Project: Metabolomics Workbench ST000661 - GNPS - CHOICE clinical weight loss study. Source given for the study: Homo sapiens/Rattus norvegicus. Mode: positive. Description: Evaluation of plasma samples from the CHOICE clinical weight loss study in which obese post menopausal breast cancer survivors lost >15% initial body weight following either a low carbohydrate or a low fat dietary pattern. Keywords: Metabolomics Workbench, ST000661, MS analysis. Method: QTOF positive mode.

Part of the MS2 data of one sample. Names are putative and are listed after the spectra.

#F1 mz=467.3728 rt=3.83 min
{467.3731, 100} (precursor)
{421.3668, 67} (C27H49O3+)
{379.3563, 49} (C25H47O2+)
{449.3649, 37} (C28H49O4+)
{323.3313, 28} (C22H43O+)
{155.0727, 23}
{195.0383, 22}
{125.0593, 19} (C7H9O2+)
{335.3300, 13} (C23H43O+)
{413.3438, 13} (C28H45O2+)
{69.0747, 12}
{403.3487, 10}
{361.3130, 9}
{181.0878, 9}
{135.1176, 7} (C10H15+)
{113.0630, 7}
{449.3445, 7}
{407.3090, 6}
{335.3410, 6}
{273.0114, 5}
{109.1022, 5} (C8H13+)
{95.0855, 5} (C7H11+)
#F2 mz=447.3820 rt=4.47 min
{447.3804, 100} (precursor)
{429.3727, 98} (C29H49O2+)
{181.0493, 27}
{139.0389, 21} (C7H7O3+)
{177.0930, 21}
{419.3492, 21}
{411.3666, 14}
{387.3662, 14}
{401.3483, 11}
{137.0942, 9}
{153.0564, 9}
{195.0346, 8}
{387.3448, 8}
{387.3915, 7}
{253.0906, 7}
{230.1829, 7}
{191.1176, 6}
{412.3499, 6}
{405.3398, 6}
{165.0908, 6} (C10H13O2+)
{221.1532, 5} (C14H21O2+)
{205.1203, 5}
#F3 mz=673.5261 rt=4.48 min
{673.5197, 100}
{184.0734, 41} (C5H15NO4P+)
{195.0370, 8}
{613.4155, 5}
{655.4968, 4}
{207.1006, 3}
{527.3804, 3}
{217.0112, 3}
{257.2257, 2} (C19H29+)
{493.3900, 2}
{335.2590, 2} (C21H35O3+)
{124.9993, 2}
{125.0079, 2}
{116.9664, 1}
{184.1007, 1}
#F4 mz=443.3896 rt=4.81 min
{443.3883, 100} (precursor)
{425.3778, 25} (C30H49O+)
{123.1178, 11} (C9H15+)
{179.0700, 8}
{177.0548, 8}
{407.3697, 7} (C30H47+)
{259.2451, 5}
{109.1018, 4} (C8H13+)
{149.1329, 4} (C11H17+)
{81.0723, 3}
{425.3405, 3}
{135.1178, 3} (C10H15+)
{169.1232, 3} (C10H17O2+)
{95.0879, 3}
{137.1335, 3} (C10H17+)
{203.1785, 3}
{149.0603, 3} (C9H9O2+)
{189.1638, 3} (C14H21+)
{215.1797, 2} (C16H23+)
{161.1316, 2}
{177.1616, 2}
{107.0861, 2} (C8H11+)
#F5 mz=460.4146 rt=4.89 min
{123.1177, 100} (C9H15+)
{460.4159, 56} (precursor)
{169.1222, 51} (C10H17O2+)
{425.3764, 17} (C30H49O+)
{259.2428, 14} (C19H31+)
{443.3911, 13} (C30H51O2+)
{151.1118, 12} (C10H15O+)
{109.1023, 11} (C8H13+)
{81.0718, 9}
{149.1336, 8} (C11H17+)
{135.1168, 7} (C10H15+)
{177.1636, 5} (C13H21+)
{121.1025, 5}
{442.3735, 4}
{95.0868, 4}
{301.2550, 4}
{203.1808, 4}
{343.2985, 4}
{137.1342, 3}
{133.1037, 3}
{189.1629, 3}
{163.1467, 3}
#F6 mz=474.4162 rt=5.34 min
{439.3781, 100} (C27H51O4+)
{285.2425, 49} (C17H33O3+)
{229.1806, 24} (C13H25O3+)
{257.2111, 18} (C15H29O3+)
{165.0925, 5}
{457.3894, 5} (C27H53O5+)
{439.4142, 5}
{225.2582, 5} (C16H33+)
{441.3967, 4}
{313.2718, 4}
{183.1753, 4}
{57.0707, 3}
{199.1360, 3}
{280.0877, 3}
{195.0352, 2}
#F7 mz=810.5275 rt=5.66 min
{625.5198, 100}
{810.5282, 62} (precursor)
{339.2902, 9} (C21H39O3+)
{616.1776, 3}
#F8 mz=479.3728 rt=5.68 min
{479.3749, 100} (precursor)
{419.3549, 33} (C27H47O3+)
{433.3686, 20} (C28H49O3+)
{155.0706, 18} (C8H11O3+)
{461.3650, 15} (C29H49O4+)
{363.3289, 12}
{391.3554, 12}
{437.3585, 10}
{125.0608, 9} (C7H9O2+)
{173.0807, 9} (C8H13O4+)
{127.0764, 7} (C7H11O2+)
{153.0543, 6} (C8H9O3+)
{401.3433, 5} (C27H45O2+)
{415.3578, 5} (C28H47O2+)
{461.3927, 3}
{335.2936, 3} (C22H39O2+)
{113.0644, 3}
{97.1012, 3} (C7H13+)
{139.0740, 2}
{443.3555, 2}
{293.2121, 2} (C18H29O3+)
{137.0611, 2}
#F9 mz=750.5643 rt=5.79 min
{750.5637, 100} (precursor)
{184.0735, 33} (C5H15NO4P+)
{578.5244, 18}
{577.5148, 2}
{748.1942, 1}
{609.5248, 1}
{124.9986, 1}
#F10 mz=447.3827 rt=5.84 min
{447.3838, 100} (precursor)
{429.3733, 44} (C29H49O2+)
{165.0914, 35} (C10H13O2+)
{163.0753, 8} (C10H11O2+)
{135.0825, 8}
{401.3798, 6} (C28H49O+)
{181.0866, 3} (C10H13O3+)
{405.3741, 3} (C27H49O2+)
{137.0965, 2} (C9H13O+)
{139.0775, 2}
{163.1125, 2} (C11H15O+)
{191.1053, 2}
{411.3553, 2}
{205.1234, 2} (C13H17O2+)
{233.1424, 2}
{383.4037, 1}
{107.0891, 1}
{179.1076, 1}
{189.1205, 1}
{149.0972, 1}
{153.0920, 1}
{175.1133, 1}
#F11 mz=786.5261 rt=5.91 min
{601.5195, 100} (C39H69O4+)
{786.5320, 65} (precursor)
{184.0732, 10}
{645.4835, 3}
{782.5716, 2}
#F12 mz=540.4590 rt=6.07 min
{505.4231, 100}
{243.1948, 46} (C14H27O3+)
{337.2726, 44}
{540.4600, 35} (precursor)
{469.2828, 9}
{522.5038, 6}
{72.0469, 5}
{339.2926, 4}
{265.2704, 4}
{522.5262, 3}
{256.2636, 3}
{264.2874, 3}
{245.2209, 3}
{503.8066, 3}
{523.4372, 2}
{522.5452, 2}
{169.1586, 2}
{257.2096, 2}
#F13 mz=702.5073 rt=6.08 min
{684.5660, 100}
{561.4865, 41} (C36H65O4+)
{702.5124, 27} (precursor)
{522.5157, 26}
{265.2713, 21}
{264.2692, 21} (C18H34N+)
{266.2755, 10}
{521.5158, 10}
{504.5049, 6}
{492.5021, 6}
{503.4984, 5}
{184.0742, 4}
{683.5680, 4}
{355.0702, 4}
{520.5093, 4}
{282.2766, 4}
{429.0888, 3}
{539.5215, 3}
{253.2794, 3}
{371.0980, 3}
{252.2726, 3}
{281.0515, 3}
#F14 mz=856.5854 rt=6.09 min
{856.5833, 100} (precursor)
{184.0735, 18} (C5H15NO4P+)
{821.2101, 3}
{357.0686, 3} (C22H14O3P+)
{373.0999, 2} (C23H18O3P+)
{359.0681, 2} (C18H16O6P+)
{579.5360, 2} (C37H71O4+)
{375.0988, 2} (C19H20O6P+)
{374.0984, 2}
{358.0690, 2} (C14H17NO8P+)
{356.0710, 1}
{449.1165, 1}
{448.1161, 1} (C21H23NO8P+)
{447.1154, 1}
{796.5180, 1}
{343.0156, 1}
{432.0941, 1}
{355.0714, 1}
{433.0841, 1}
{431.0859, 1}
{344.0173, 1}
{283.0485, 1}
#F15 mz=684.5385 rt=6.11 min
{355.2866, 100} (C21H39O4+)
{393.2659, 82}
{264.2674, 65}
{549.4819, 60}
{377.2753, 45}
{261.2202, 43}
{561.4474, 43}
{633.4922, 40}
{421.2885, 39}
{277.2183, 38}
{355.0811, 32}
{265.2745, 29}
{405.3064, 29}
{549.4940, 28} (C38H63NO+•)
{504.5125, 27} (C34H66NO+)
{649.5295, 25} (C39H71NO6+•)
{259.2010, 21}
{666.5385, 19}
{649.4742, 19}
{649.5066, 19} (C39H69O7+)
{589.4797, 18}
{429.0839, 18}
#F16 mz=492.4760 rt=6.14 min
{492.4733, 100} (precursor)
{264.2676, 53}
{236.2390, 37} (C16H30N+)
{462.4718, 12}
{474.4719, 10}
{282.2814, 9}
{282.3027, 6}
{254.2461, 4}
{252.2678, 4} (C17H34N+)
{81.0675, 3}
{224.2354, 3}
{84.0819, 2}
#F17 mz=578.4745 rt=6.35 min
{543.4433, 100} (C35H59O4+)
{311.2566, 60}
{257.2099, 56}
{561.4462, 30}
{361.2716, 28}
{578.4719, 23}
{269.2283, 20} (C20H29+)
{287.2322, 17}
{561.4739, 14} (C35H63NO4+•)
{337.2744, 12} (C21H37O3+)
{233.1909, 10} (C16H25O+)
{307.2228, 10}
{294.2131, 9}
{576.6785, 6}
{119.0847, 6}
{203.1798, 6} (C15H23+)
{183.1667, 5}
{309.2347, 5}
{259.2389, 4}
{185.1316, 4}
{95.0918, 3}
{337.2977, 3}
#F18 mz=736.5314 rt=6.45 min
{184.0739, 100} (C5H15NO4P+)
{185.0764, 33}
{186.0782, 14}
{734.5670, 4}
{734.2507, 4}
{125.0005, 4} (C2H6O4P+)
#F19 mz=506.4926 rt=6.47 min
{506.4924, 100} (precursor)
{250.2523, 81} (C17H32N+)
{264.2694, 15} (C18H34N+)
{268.2642, 13} (C17H34NO+)
{488.4837, 10} (C33H62NO+)
{238.2552, 9}
{236.2375, 5} (C16H30N+)
{476.4680, 3}
{252.2686, 2}
{282.2725, 2}
{82.0689, 2}
#F20 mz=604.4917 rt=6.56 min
{604.4920, 100} (precursor)
{337.2737, 96} (C21H37O3+)
{569.4559, 73} (C37H61O4+)
{257.2109, 70} (C15H29O3+)
{587.4669, 33} (C37H63O5+)
{387.2900, 23} (C25H39O3+)
{313.2529, 15} (C22H33O+)
{233.1879, 10}
{307.2290, 8} (C19H31O3+)
{295.2392, 7}
{149.0959, 6} (C10H13O+)
{339.2900, 5} (C21H39O3+)
{335.2614, 4}
{295.2559, 4}
{285.2394, 4}
{183.1733, 4}
{147.1155, 4}
{285.2570, 4}
{191.1816, 3}
{217.1969, 3}
{95.0863, 3}
{149.1347, 3}

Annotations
F1 (467.3728): The ion is C28H51O5+.
F2 (447.3820): The ion is C29H51O3+.
Candidates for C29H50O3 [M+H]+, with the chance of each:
- Tocopherylquinone, CC1=C(C)C(=O)C(CCC(C)(O)CCCC(C)CCCC(C)CCCC(C)C)=C(C)C1=O: 0.35
- something else: 0.65
F3 (673.5261): Level 3: SM 32:2;O2 | C37H73N2O6P | [M+H]+.
F4 (443.3896): The ion is C30H51O2+.
F5 (460.4146): The ion is C30H54NO2+.
F6 (474.4162): Lipid: DG 24:0 (C27H52O5, [M+NH4]+).
F7 (810.5275): The ion is C44H77NO10P+. Class: Glycerophospholipids.
F8 (479.3728): Ion C29H51O5+, likely [M+H]+ of C29H50O5; structure open.
F9 (750.5643): [M+H]+ of PS O-34:0, C40H80NO9P.
F10 (447.3827): Ion C29H51O3+, likely [M+H]+ of C29H50O3; structure open.
Candidates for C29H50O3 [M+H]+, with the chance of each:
- Tocopherylquinone, CC1=C(C)C(=O)C(CCC(C)(O)CCCC(C)CCCC(C)CCCC(C)C)=C(C)C1=O: 0.50
- CC1=C(C)C(=O)C2(CCC(C)CCCC(C)CCCC(C)CCCC(C)C)OC2(C)C1=O: 0.06
- CC1=C(C)C2=C(CCC(C)(CCCC(C)CCCC(C)CCCC(C)C)O2)C(C)(O)C1=O: 0.06
- Cc1c(O)c(C)c2c(c1CO)OC(C)(CCCC(C)CCCC(C)CCCC(C)C)CC2: 0.05
- CC1=C(C)C(C)(O)C(=O)C2=C1OC(C)(CCCC(C)CCCC(C)CCCC(C)C)CC2: 0.04
- something else: 0.29
F11 (786.5261): [M+H]+ of PS 36:3, C42H76NO10P (rule-based lipid annotation).
F12 (540.4590): Head-group and chain ions give diacylglycerol: DG 11:0_18:2, C32H58O5, [M+NH4]+. Double-bond positions are not determined.
F13 (702.5073): [M+H]+ of PE 33:2, C38H72NO8P (rule-based lipid annotation).
F14 (856.5854): PC 42:9, C50H82NO8P, [M+H]+; phosphatidylcholine by its class-specific fragments. Sum composition; the individual chains are not resolved.
F15 (684.5385): [M+H]+ of HexCer 18:1;O2/15:1, C39H73NO8 (rule-based lipid annotation).
F16 (492.4760): ceramide; Cer 32:1;O2; C32H63NO3; [M+H-H2O]+.
F17 (578.4745): Lipid: DG 32:4 (C35H60O5, [M+NH4]+).
F18 (736.5314): Lipid: PC O-34:6 (C42H74NO7P, [M+H]+).
F19 (506.4926): The ion is C33H64NO2+. Class: Sphingolipids.
F20 (604.4917): [M+NH4]+ of DG 34:5, C37H62O5 (rule-based lipid annotation).
